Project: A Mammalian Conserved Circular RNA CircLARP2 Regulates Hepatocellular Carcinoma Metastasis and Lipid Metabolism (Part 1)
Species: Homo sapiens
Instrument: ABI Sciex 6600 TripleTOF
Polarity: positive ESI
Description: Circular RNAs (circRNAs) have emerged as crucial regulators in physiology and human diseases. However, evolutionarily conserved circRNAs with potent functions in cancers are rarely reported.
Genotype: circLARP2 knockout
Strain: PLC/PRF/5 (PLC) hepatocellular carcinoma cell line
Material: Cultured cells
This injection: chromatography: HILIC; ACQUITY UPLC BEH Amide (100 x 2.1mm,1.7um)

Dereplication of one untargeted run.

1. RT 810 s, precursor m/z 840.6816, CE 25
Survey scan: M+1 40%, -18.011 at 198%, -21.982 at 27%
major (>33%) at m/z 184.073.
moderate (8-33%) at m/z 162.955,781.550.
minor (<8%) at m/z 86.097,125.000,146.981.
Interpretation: Precursor ion composition C49H95NO7P+; no structure assigned.
Fragment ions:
  m/z 184.073 C5H15NO4P+
  m/z 86.097 C5H12N+

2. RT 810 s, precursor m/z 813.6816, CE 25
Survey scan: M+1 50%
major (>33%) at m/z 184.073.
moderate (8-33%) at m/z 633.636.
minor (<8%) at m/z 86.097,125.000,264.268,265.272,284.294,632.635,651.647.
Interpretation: [M+H]+ of SM 42:2;O2, C47H93N2O6P (rule-based lipid annotation).
Fragment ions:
  m/z 184.073 C5H15NO4P+

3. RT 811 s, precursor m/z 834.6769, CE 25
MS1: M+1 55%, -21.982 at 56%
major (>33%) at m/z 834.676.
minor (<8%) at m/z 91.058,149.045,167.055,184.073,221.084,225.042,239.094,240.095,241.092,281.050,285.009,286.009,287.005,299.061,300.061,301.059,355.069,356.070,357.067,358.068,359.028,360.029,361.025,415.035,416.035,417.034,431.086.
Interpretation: No confident match or formula.
